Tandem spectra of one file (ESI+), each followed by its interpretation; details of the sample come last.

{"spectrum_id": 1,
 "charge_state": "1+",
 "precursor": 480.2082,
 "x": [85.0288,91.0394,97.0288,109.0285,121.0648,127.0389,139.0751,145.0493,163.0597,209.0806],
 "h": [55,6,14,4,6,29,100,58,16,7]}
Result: Ion C20H34NO12+, likely [M+NH4]+ of C20H30O12; structure open. (p = 0.99). tR 3.9 min.
Peaks:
  209.0806 C11H13O4+
  163.0597 C6H11O5+
  145.0493 C6H9O4+
  139.0751 C8H11O2+
  127.0389 C6H7O3+
  121.0648 C8H9O+
  109.0285 C6H5O2+
  97.0288 C5H5O2+
  91.0394 C3H7O3+
  85.0288 C4H5O2+
Chance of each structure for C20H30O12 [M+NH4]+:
  0.16 COc1cc(C)ccc1OC1OC(COC2OC(CO)C(O)C(O)C2O)C(O)C(O)C1O (in silico)
  0.03 Cc1cc(OC2OC(CO)C(O)C(O)C2O)c(OC2OC(CO)C(O)C(O)C2O)cc1C
  0.81 other

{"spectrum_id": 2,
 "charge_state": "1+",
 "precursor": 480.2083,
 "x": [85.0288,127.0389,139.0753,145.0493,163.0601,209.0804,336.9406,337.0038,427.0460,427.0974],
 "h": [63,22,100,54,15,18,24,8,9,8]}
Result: Ion C20H34NO12+, likely [M+NH4]+ of C20H30O12; structure open. (p = 0.95). tR 3.9 min.
Peaks:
  209.0804 C11H13O4+
  163.0601 C6H11O5+
  145.0493 C6H9O4+
  139.0753 C8H11O2+
  127.0389 C6H7O3+
  85.0288 C4H5O2+
Chance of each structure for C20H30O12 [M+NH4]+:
  0.16 COc1cc(C)ccc1OC1OC(COC2OC(CO)C(O)C(O)C2O)C(O)C(O)C1O (in silico)
  0.03 Cc1cc(OC2OC(CO)C(O)C(O)C2O)c(OC2OC(CO)C(O)C(O)C2O)cc1C
  0.81 other

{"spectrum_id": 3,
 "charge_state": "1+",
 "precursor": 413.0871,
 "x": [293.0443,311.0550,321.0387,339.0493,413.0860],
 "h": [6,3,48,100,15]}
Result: Composition C21H17O9+; not identified further. (p = 0.97). tR 4.0 min.
Peaks:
  413.0860 C21H17O9+ (precursor)
  339.0493 C18H11O7+ loss of C3H6O2
  293.0443 C17H9O5+ loss of C4H8O4

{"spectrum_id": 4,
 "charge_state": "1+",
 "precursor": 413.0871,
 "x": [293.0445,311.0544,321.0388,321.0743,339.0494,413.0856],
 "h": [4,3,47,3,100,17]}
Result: Composition C21H17O9+; not identified further. (p = 0.97). tR 4.0 min.
Peaks:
  413.0856 C21H17O9+ (precursor)
  339.0494 C18H11O7+ loss of C3H6O2

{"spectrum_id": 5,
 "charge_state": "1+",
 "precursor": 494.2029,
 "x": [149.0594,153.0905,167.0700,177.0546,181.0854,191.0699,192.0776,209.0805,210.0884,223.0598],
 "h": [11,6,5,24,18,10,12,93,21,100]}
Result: Ion C24H32NO10+, likely [M+NH4]+ of C24H28O10; structure open. (p = 0.99). tR 4.1 min.
Peaks:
  223.0598 C11H11O5+
  210.0884 C11H14O4+•
  209.0805 C11H13O4+
  192.0776 C11H12O3+•
  191.0699 C11H11O3+
  181.0854 C10H13O3+
  177.0546 C10H9O3+
  167.0700 C9H11O3+
  153.0905 C9H13O2+
  149.0594 C9H9O2+
Chance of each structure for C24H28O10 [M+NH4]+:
  0.08 COc1cc(C(=O)C(COC(C)=O)Oc2c(OC)cc(C)cc2OC)cc(OC)c1OC(C)=O
  0.04 COc1cc(C(OC(C)=O)C(C)Oc2c(OC)cc(C=CC(=O)O)cc2OC)cc(OC)c1O (in silico)
  0.88 other

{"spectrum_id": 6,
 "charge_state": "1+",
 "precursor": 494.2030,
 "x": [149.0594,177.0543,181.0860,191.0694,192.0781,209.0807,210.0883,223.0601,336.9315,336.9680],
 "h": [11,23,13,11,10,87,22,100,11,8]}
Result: Ion C24H32NO10+, likely [M+NH4]+ of C24H28O10; structure open. (p = 0.97). tR 4.2 min.
Peaks:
  223.0601 C11H11O5+
  210.0883 C11H14O4+•
  209.0807 C11H13O4+
  192.0781 C11H12O3+•
  181.0860 C10H13O3+
  177.0543 C10H9O3+
  149.0594 C9H9O2+
Chance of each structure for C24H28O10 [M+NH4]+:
  0.08 COc1cc(C(=O)C(COC(C)=O)Oc2c(OC)cc(C)cc2OC)cc(OC)c1OC(C)=O
  0.04 COc1cc(C(OC(C)=O)C(C)Oc2c(OC)cc(C=CC(=O)O)cc2OC)cc(OC)c1O (in silico)
  0.88 other

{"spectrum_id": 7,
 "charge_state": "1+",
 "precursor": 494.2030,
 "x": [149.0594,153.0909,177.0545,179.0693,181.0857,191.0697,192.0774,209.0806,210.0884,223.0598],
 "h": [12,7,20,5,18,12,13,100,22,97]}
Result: Ion C24H32NO10+, likely [M+NH4]+ of C24H28O10; structure open. (p = 0.99). tR 4.2 min.
Peaks:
  223.0598 C11H11O5+
  210.0884 C11H14O4+•
  209.0806 C11H13O4+
  192.0774 C11H12O3+•
  191.0697 C11H11O3+
  181.0857 C10H13O3+
  177.0545 C10H9O3+
  153.0909 C9H13O2+
  149.0594 C9H9O2+
Chance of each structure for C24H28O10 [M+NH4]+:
  0.08 COc1cc(C(=O)C(COC(C)=O)Oc2c(OC)cc(C)cc2OC)cc(OC)c1OC(C)=O
  0.04 COc1cc(C(OC(C)=O)C(C)Oc2c(OC)cc(C=CC(=O)O)cc2OC)cc(OC)c1O (in silico)
  0.88 other

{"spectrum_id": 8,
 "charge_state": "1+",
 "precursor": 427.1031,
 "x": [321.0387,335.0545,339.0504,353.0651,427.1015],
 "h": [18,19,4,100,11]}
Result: Composition C22H19O9+; not identified further. (p = 0.97). tR 4.2 min.
Peaks:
  427.1015 C22H19O9+ (precursor)
  353.0651 C19H13O7+ loss of C3H6O2
  335.0545 C19H11O6+ loss of C3H8O3

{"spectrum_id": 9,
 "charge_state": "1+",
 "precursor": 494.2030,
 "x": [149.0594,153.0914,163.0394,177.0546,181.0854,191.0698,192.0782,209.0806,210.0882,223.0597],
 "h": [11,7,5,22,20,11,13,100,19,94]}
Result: Ion C24H32NO10+, likely [M+NH4]+ of C24H28O10; structure open. (p = 0.99). tR 4.2 min.
Peaks:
  223.0597 C11H11O5+
  210.0882 C11H14O4+•
  209.0806 C11H13O4+
  192.0782 C11H12O3+•
  191.0698 C11H11O3+
  181.0854 C10H13O3+
  177.0546 C10H9O3+
  163.0394 C9H7O3+
  153.0914 C9H13O2+
  149.0594 C9H9O2+
Chance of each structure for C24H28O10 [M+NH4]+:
  0.08 COc1cc(C(=O)C(COC(C)=O)Oc2c(OC)cc(C)cc2OC)cc(OC)c1OC(C)=O
  0.04 COc1cc(C(OC(C)=O)C(C)Oc2c(OC)cc(C=CC(=O)O)cc2OC)cc(OC)c1O (in silico)
  0.88 other

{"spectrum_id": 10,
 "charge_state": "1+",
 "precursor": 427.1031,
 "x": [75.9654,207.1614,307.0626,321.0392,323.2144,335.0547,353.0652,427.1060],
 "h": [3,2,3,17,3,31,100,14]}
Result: Composition C22H19O9+; not identified further. (p = 0.97). tR 4.3 min.
Peaks:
  427.1060 C22H19O9+ (precursor)
  353.0652 C19H13O7+ loss of C3H6O2
  335.0547 C19H11O6+ loss of C3H8O3

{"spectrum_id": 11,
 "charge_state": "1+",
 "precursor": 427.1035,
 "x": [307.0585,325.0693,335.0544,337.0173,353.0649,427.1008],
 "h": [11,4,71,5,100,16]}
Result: Composition C22H19O9+; not identified further. (p = 0.97). tR 4.4 min.
Peaks:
  427.1008 C22H19O9+ (precursor)
  353.0649 C19H13O7+ loss of C3H6O2
  335.0544 C19H11O6+ loss of C3H8O3

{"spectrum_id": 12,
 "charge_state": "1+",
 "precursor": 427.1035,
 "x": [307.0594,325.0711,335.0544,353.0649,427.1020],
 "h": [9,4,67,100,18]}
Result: Composition C22H19O9+; not identified further. (p = 0.97). tR 4.4 min.
Peaks:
  427.1020 C22H19O9+ (precursor)
  353.0649 C19H13O7+ loss of C3H6O2
  335.0544 C19H11O6+ loss of C3H8O3
  325.0711 C18H13O6+ loss of C4H6O3
  307.0594 C18H11O5+ loss of C4H8O4

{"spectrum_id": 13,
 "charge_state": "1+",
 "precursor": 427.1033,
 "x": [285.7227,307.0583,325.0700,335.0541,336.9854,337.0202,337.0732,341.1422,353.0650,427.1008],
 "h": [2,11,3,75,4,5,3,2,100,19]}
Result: Composition C22H19O9+; not identified further. (p = 0.97). tR 4.4 min.
Peaks:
  427.1008 C22H19O9+ (precursor)
  353.0650 C19H13O7+ loss of C3H6O2
  335.0541 C19H11O6+ loss of C3H8O3

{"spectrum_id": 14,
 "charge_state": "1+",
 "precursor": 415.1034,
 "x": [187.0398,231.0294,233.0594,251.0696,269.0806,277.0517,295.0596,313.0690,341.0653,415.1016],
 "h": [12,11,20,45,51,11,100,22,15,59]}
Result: Composition C21H19O9+; not identified further. (p = 0.99). tR 4.6 min.
Peaks:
  415.1016 C21H19O9+ (precursor)
  341.0653 C18H13O7+ loss of C3H6O2
  295.0596 C17H11O5+ loss of C4H8O4
  269.0806 C16H13O4+ loss of C5H6O5
  251.0696 C16H11O3+ loss of C5H8O6
  233.0594 C16H9O2+ loss of C5H10O7
  231.0294 C12H7O5+ loss of C9H12O4
  187.0398 C11H7O3+

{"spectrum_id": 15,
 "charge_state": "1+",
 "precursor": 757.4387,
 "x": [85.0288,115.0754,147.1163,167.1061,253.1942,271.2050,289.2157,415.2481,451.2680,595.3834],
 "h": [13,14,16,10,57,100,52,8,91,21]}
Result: Ion C39H65O14+, likely [M+H]+ of C39H64O14; structure open. Class: Steroids and steroid derivatives. (p = 0.95). tR 4.6 min.
Peaks:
  595.3834 C33H55O9+ loss of C6H10O5
  451.2680 C25H39O7+
  415.2481 C25H35O5+
  289.2157 C19H29O2+
  271.2050 C19H27O+
  253.1942 C19H25+
  167.1061 C10H15O2+
  147.1163 C11H15+
  115.0754 C6H11O2+
  85.0288 C4H5O2+

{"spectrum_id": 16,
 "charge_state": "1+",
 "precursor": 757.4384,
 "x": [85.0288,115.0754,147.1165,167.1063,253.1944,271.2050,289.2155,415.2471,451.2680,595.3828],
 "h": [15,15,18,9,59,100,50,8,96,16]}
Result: Ion C39H65O14+, likely [M+H]+ of C39H64O14; structure open. Class: Steroids and steroid derivatives. (p = 0.96). tR 4.6 min.
Peaks:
  595.3828 C33H55O9+ loss of C6H10O5
  451.2680 C25H39O7+
  415.2471 C25H35O5+
  289.2155 C19H29O2+
  271.2050 C19H27O+
  253.1944 C19H25+
  167.1063 C10H15O2+
  147.1165 C11H15+
  115.0754 C6H11O2+
  85.0288 C4H5O2+

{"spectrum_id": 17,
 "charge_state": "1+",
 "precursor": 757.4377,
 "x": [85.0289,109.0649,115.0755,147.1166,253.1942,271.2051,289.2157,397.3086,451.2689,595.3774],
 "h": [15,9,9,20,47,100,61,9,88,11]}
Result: Ion C39H65O14+, likely [M+H]+ of C39H64O14; structure open. Class: Steroids and steroid derivatives. (p = 0.93). tR 4.6 min.
Peaks:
  451.2689 C25H39O7+
  397.3086 C27H41O2+
  289.2157 C19H29O2+
  271.2051 C19H27O+
  253.1942 C19H25+
  147.1166 C11H15+
  115.0755 C6H11O2+
  109.0649 C7H9O+
  85.0289 C4H5O2+

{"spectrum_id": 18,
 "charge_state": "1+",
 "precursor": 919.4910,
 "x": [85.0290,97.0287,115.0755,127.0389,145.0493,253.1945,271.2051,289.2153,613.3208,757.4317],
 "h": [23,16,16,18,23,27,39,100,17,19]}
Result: Composition C45H75O19+; not identified further. Class: Steroids and steroid derivatives. (p = 1.00). tR 4.7 min.
Peaks:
  613.3208 C31H49O12+
  289.2153 C19H29O2+
  271.2051 C19H27O+
  253.1945 C19H25+
  145.0493 C6H9O4+
  127.0389 C6H7O3+
  115.0755 C6H11O2+
  97.0287 C5H5O2+
  85.0290 C4H5O2+
Chance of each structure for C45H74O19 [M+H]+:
  0.05 CC(CCC1(O)OC2CC3C4CC=C5CC(OC6OC(CO)C(OC7OC(CO)C(O)C(O)C7O)C(O)C6O)CCC5(C)C4CCC3(C)C2C1C)COC1OC(CO)C(O)C(O)C1O
  0.04 CC(CCC1(O)OC2CC3C4CC=C5CC(OC6OC(CO)C(O)C(O)C6OC6OC(CO)C(O)C(O)C6O)CCC5(C)C4CCC3(C)C2C1C)COC1OC(CO)C(O)C(O)C1O
  0.04 Melongoside O, CC(CCC1(O)OC2CC3C4CC=C5CC(OC6OC(CO)C(O)C(OC7OC(CO)C(O)C(O)C7O)C6O)CCC5(C)C4CCC3(C)C2C1C)COC1OC(CO)C(O)C(O)C1O
  0.87 other

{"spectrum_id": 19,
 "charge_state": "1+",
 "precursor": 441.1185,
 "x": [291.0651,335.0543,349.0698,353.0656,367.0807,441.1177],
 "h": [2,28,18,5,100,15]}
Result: Composition C23H21O9+; not identified further. (p = 0.99). tR 4.7 min.
Peaks:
  441.1177 C23H21O9+ (precursor)
  367.0807 C20H15O7+ loss of C3H6O2
  353.0656 C19H13O7+ loss of C4H8O2
  349.0698 C20H13O6+ loss of C3H8O3
  335.0543 C19H11O6+ loss of C4H10O3

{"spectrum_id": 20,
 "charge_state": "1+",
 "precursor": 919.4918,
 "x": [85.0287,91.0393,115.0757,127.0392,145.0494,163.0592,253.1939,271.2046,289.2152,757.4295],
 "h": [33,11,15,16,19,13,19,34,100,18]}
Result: Composition C45H75O19+; not identified further. Class: Steroids and steroid derivatives. (p = 1.00). tR 4.7 min.
Peaks:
  289.2152 C19H29O2+
  271.2046 C19H27O+
  145.0494 C6H9O4+
  127.0392 C6H7O3+
  115.0757 C6H11O2+
  91.0393 C3H7O3+
  85.0287 C4H5O2+
Chance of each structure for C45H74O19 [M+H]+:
  0.05 CC(CCC1(O)OC2CC3C4CC=C5CC(OC6OC(CO)C(OC7OC(CO)C(O)C(O)C7O)C(O)C6O)CCC5(C)C4CCC3(C)C2C1C)COC1OC(CO)C(O)C(O)C1O
  0.04 CC(CCC1(O)OC2CC3C4CC=C5CC(OC6OC(CO)C(O)C(O)C6OC6OC(CO)C(O)C(O)C6O)CCC5(C)C4CCC3(C)C2C1C)COC1OC(CO)C(O)C(O)C1O
  0.04 Melongoside O, CC(CCC1(O)OC2CC3C4CC=C5CC(OC6OC(CO)C(O)C(OC7OC(CO)C(O)C(O)C7O)C6O)CCC5(C)C4CCC3(C)C2C1C)COC1OC(CO)C(O)C(O)C1O
  0.87 other

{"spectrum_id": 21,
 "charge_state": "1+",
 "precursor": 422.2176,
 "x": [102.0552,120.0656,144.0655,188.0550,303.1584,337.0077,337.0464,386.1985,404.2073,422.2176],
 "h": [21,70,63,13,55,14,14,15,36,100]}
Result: Composition C22H32NO7+; not identified further. (p = 0.98). tR 4.7 min.
Peaks:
  422.2176 C22H32NO7+ (precursor)
  404.2073 C22H30NO6+ loss of H2O
  386.1985 C22H28NO5+ loss of 2 H2O
  303.1584 C18H23O4+ loss of C4H9NO3
  188.0550 C7H10NO5+
  144.0655 C6H10NO3+
  120.0656 C4H10NO3+
  102.0552 C4H8NO2+

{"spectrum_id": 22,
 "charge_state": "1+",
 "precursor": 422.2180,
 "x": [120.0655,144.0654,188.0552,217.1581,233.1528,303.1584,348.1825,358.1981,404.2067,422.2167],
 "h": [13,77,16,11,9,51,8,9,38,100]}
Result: Composition C22H32NO7+; not identified further. (p = 0.98). tR 4.7 min.
Peaks:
  422.2167 C22H32NO7+ (precursor)
  404.2067 C22H30NO6+ loss of H2O
  358.1981 C18H30O7+•
  348.1825 C19H26NO5+ loss of C3H6O2
  303.1584 C18H23O4+ loss of C4H9NO3
  233.1528 C15H21O2+ loss of C7H11NO5
  217.1581 C15H21O+
  188.0552 C7H10NO5+
  144.0654 C6H10NO3+
  120.0655 C4H10NO3+

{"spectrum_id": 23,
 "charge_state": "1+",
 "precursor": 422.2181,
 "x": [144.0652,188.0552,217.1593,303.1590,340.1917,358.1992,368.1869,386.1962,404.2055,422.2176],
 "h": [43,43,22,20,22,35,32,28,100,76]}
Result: Ion C22H32NO7+, likely [M+H]+ of C22H31NO7; structure open. (p = 0.94). tR 4.8 min.
Peaks:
  422.2176 C22H32NO7+ (precursor)
  404.2055 C22H30NO6+ loss of H2O
  386.1962 C22H28NO5+ loss of 2 H2O
  368.1869 C22H26NO4+ loss of 3 H2O
  358.1992 C18H30O7+•
  340.1917 C21H26NO3+ loss of CH6O4
  303.1590 C18H23O4+ loss of C4H9NO3
  217.1593 C15H21O+
  188.0552 C7H10NO5+
  144.0652 C6H10NO3+

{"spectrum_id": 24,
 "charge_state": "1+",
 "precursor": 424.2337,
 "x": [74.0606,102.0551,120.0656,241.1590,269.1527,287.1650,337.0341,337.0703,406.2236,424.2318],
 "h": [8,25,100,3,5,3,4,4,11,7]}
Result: Composition C22H34NO7+; not identified further. (p = 0.97). tR 4.8 min.
Peaks:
  424.2318 C22H34NO7+ (precursor)
  406.2236 C22H32NO6+ loss of H2O
  120.0656 C4H10NO3+
  102.0551 C4H8NO2+
  74.0606 C3H8NO+

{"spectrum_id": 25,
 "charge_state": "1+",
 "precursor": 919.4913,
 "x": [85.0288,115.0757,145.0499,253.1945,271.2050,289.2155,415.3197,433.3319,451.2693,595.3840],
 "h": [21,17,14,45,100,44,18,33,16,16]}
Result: Composition C45H75O19+; not identified further. Class: Steroids and steroid derivatives. (p = 0.99). tR 4.8 min.
Peaks:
  595.3840 C33H55O9+
  451.2693 C25H39O7+
  433.3319 C27H45O4+
  415.3197 C27H43O3+
  289.2155 C19H29O2+
  271.2050 C19H27O+
  253.1945 C19H25+
  145.0499 C6H9O4+
  115.0757 C6H11O2+
  85.0288 C4H5O2+
Chance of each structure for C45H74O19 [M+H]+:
  0.04 CC(CCC1(O)OC2CC3C4CC=C5CC(OC6OC(CO)C(OC7OC(CO)C(O)C(O)C7O)C(O)C6O)CCC5(C)C4CCC3(C)C2C1C)COC1OC(CO)C(O)C(O)C1O
  0.04 Melongoside O, CC(CCC1(O)OC2CC3C4CC=C5CC(OC6OC(CO)C(O)C(OC7OC(CO)C(O)C(O)C7O)C6O)CCC5(C)C4CCC3(C)C2C1C)COC1OC(CO)C(O)C(O)C1O
  0.03 CC(CCC1(O)OC2CC3C4CC=C5CC(OC6OC(CO)C(O)C(O)C6OC6OC(CO)C(O)C(O)C6O)CCC5(C)C4CCC3(C)C2C1C)COC1OC(CO)C(O)C(O)C1O
  0.89 other

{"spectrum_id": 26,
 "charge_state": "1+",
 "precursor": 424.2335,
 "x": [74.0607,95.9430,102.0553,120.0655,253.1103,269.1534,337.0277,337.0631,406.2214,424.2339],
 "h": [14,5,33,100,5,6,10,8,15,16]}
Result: Composition C22H34NO7+; not identified further. (p = 0.97). tR 4.8 min.
Peaks:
  424.2339 C22H34NO7+ (precursor)
  406.2214 C22H32NO6+ loss of H2O
  120.0655 C4H10NO3+
  102.0553 C4H8NO2+
  74.0607 C3H8NO+

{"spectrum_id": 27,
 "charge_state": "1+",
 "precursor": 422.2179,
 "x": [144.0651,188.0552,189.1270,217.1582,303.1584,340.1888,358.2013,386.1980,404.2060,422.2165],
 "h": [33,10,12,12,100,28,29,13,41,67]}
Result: Ion C22H32NO7+, likely [M+H]+ of C22H31NO7; structure open. (p = 0.93). tR 4.9 min.
Peaks:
  422.2165 C22H32NO7+ (precursor)
  404.2060 C22H30NO6+ loss of H2O
  386.1980 C22H28NO5+ loss of 2 H2O
  358.2013 C21H28NO4+ loss of CH2O2 + H2O
  340.1888 C18H28O6+•
  303.1584 C18H23O4+ loss of C4H9NO3
  217.1582 C15H21O+
  189.1270 C13H17O+
  188.0552 C7H10NO5+
  144.0651 C6H10NO3+

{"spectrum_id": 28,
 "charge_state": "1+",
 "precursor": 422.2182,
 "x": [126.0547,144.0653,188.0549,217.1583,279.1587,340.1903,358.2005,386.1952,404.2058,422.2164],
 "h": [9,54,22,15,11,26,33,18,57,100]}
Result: Ion C22H32NO7+, likely [M+H]+ of C22H31NO7; structure open. (p = 0.97). tR 5.0 min.
Peaks:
  422.2164 C22H32NO7+ (precursor)
  404.2058 C22H30NO6+ loss of H2O
  386.1952 C22H28NO5+ loss of 2 H2O
  358.2005 C21H28NO4+ loss of CH2O2 + H2O
  340.1903 C21H26NO3+ loss of CH6O4
  279.1587 C16H23O4+ loss of C6H9NO3
  217.1583 C15H21O+
  188.0549 C7H10NO5+
  144.0653 C6H10NO3+
  126.0547 C6H8NO2+

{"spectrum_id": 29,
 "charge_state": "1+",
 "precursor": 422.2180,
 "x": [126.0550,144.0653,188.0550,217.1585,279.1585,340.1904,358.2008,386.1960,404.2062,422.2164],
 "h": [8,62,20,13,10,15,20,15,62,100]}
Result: Ion C22H32NO7+, likely [M+H]+ of C22H31NO7; structure open. (p = 0.97). tR 5.0 min.
Peaks:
  422.2164 C22H32NO7+ (precursor)
  404.2062 C22H30NO6+ loss of H2O
  386.1960 C22H28NO5+ loss of 2 H2O
  358.2008 C21H28NO4+ loss of CH2O2 + H2O
  340.1904 C21H26NO3+ loss of CH6O4
  279.1585 C16H23O4+ loss of C6H9NO3
  217.1585 C15H21O+
  188.0550 C7H10NO5+
  144.0653 C6H10NO3+
  126.0550 C6H8NO2+

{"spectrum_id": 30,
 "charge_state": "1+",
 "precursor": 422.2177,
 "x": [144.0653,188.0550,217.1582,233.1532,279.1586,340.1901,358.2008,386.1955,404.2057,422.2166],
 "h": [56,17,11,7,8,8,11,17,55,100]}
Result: Ion C22H32NO7+, likely [M+H]+ of C22H31NO7; structure open. (p = 0.97). tR 5.0 min.
Peaks:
  422.2166 C22H32NO7+ (precursor)
  404.2057 C22H30NO6+ loss of H2O
  386.1955 C22H28NO5+ loss of 2 H2O
  358.2008 C21H28NO4+ loss of CH2O2 + H2O
  340.1901 C21H26NO3+ loss of CH6O4
  279.1586 C16H23O4+ loss of C6H9NO3
  233.1532 C15H21O2+ loss of C7H11NO5
  217.1582 C15H21O+
  188.0550 C7H10NO5+
  144.0653 C6H10NO3+

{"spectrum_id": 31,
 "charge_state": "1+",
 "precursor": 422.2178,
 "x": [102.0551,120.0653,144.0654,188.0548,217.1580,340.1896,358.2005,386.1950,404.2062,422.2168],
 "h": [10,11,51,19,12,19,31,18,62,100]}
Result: Ion C22H32NO7+, likely [M+H]+ of C22H31NO7; structure open. (p = 0.96). tR 5.0 min.
Peaks:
  422.2168 C22H32NO7+ (precursor)
  404.2062 C22H30NO6+ loss of H2O
  386.1950 C22H28NO5+ loss of 2 H2O
  358.2005 C21H28NO4+ loss of CH2O2 + H2O
  340.1896 C21H26NO3+ loss of CH6O4
  217.1580 C15H21O+
  188.0548 C7H10NO5+
  144.0654 C6H10NO3+
  120.0653 C4H10NO3+
  102.0551 C4H8NO2+

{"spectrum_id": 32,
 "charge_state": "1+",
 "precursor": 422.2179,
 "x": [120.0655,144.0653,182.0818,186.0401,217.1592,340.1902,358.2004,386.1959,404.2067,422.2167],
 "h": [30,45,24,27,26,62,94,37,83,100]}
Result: Ion C22H32NO7+, likely [M+H]+ of C22H31NO7; structure open. (p = 0.92). tR 5.0 min.
Peaks:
  422.2167 C22H32NO7+ (precursor)
  404.2067 C22H30NO6+ loss of H2O
  386.1959 C22H28NO5+ loss of 2 H2O
  358.2004 C21H28NO4+ loss of CH2O2 + H2O
  340.1902 C21H26NO3+ loss of CH6O4
  217.1592 C15H21O+
  186.0401 C7H8NO5+
  182.0818 C9H12NO3+
  144.0653 C6H10NO3+
  120.0655 C4H10NO3+

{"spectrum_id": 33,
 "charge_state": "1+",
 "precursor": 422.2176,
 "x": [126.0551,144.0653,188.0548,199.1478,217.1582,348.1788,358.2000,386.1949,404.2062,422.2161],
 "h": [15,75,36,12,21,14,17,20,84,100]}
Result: Ion C22H32NO7+, likely [M+H]+ of C22H31NO7; structure open. (p = 0.96). tR 5.1 min.
Peaks:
  422.2161 C22H32NO7+ (precursor)
  404.2062 C22H30NO6+ loss of H2O
  386.1949 C22H28NO5+ loss of 2 H2O
  358.2000 C21H28NO4+ loss of CH2O2 + H2O
  217.1582 C15H21O+
  199.1478 C15H19+
  188.0548 C7H10NO5+
  144.0653 C6H10NO3+
  126.0551 C6H8NO2+

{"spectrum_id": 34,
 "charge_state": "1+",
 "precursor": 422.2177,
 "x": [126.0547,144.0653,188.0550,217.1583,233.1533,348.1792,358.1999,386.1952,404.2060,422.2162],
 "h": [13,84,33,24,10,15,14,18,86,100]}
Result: Ion C22H32NO7+, likely [M+H]+ of C22H31NO7; structure open. (p = 0.96). tR 5.1 min.
Peaks:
  422.2162 C22H32NO7+ (precursor)
  404.2060 C22H30NO6+ loss of H2O
  386.1952 C22H28NO5+ loss of 2 H2O
  358.1999 C21H28NO4+ loss of CH2O2 + H2O
  348.1792 C19H26NO5+ loss of C3H6O2
  233.1533 C15H21O2+ loss of C7H11NO5
  217.1583 C15H21O+
  188.0550 C7H10NO5+
  144.0653 C6H10NO3+
  126.0547 C6H8NO2+

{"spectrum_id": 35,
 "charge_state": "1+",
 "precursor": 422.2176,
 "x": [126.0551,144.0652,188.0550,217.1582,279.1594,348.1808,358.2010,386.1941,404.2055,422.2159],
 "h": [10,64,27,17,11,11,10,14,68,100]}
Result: Ion C22H32NO7+, likely [M+H]+ of C22H31NO7; structure open. (p = 0.96). tR 5.1 min.
Peaks:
  422.2159 C22H32NO7+ (precursor)
  404.2055 C22H30NO6+ loss of H2O
  358.2010 C21H28NO4+ loss of CH2O2 + H2O
  348.1808 C19H26NO5+ loss of C3H6O2
  279.1594 C16H23O4+ loss of C6H9NO3
  217.1582 C15H21O+
  188.0550 C7H10NO5+
  144.0652 C6H10NO3+
  126.0551 C6H8NO2+

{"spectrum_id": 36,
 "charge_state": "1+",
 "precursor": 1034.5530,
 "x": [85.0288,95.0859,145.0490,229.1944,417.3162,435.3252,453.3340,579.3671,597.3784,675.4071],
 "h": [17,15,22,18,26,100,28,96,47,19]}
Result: Ion C50H84NO21+, likely [M+NH4]+ of C50H80O21; structure open. (p = 0.98). tR 5.1 min.
Peaks:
  597.3784 C36H53O7+
  435.3252 C30H43O2+
  417.3162 C30H41O+
  229.1944 C17H25+
  145.0490 C6H9O4+
  95.0859 C7H11+
  85.0288 C4H5O2+

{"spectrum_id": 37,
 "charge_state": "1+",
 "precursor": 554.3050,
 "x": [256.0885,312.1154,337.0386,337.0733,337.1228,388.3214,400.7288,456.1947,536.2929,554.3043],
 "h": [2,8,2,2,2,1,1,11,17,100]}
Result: No confident match or formula. tR 5.1 min.

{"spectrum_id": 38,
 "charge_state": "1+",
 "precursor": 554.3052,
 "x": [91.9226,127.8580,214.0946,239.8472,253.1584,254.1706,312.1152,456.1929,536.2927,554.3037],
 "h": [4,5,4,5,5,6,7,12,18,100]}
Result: Unassigned. tR 5.1 min.

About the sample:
Species: Neoregelia carolinae
Acquired on: Orbitrap Fusion
Setting: botanical garden, adult live plants
Material: stem
Dataset: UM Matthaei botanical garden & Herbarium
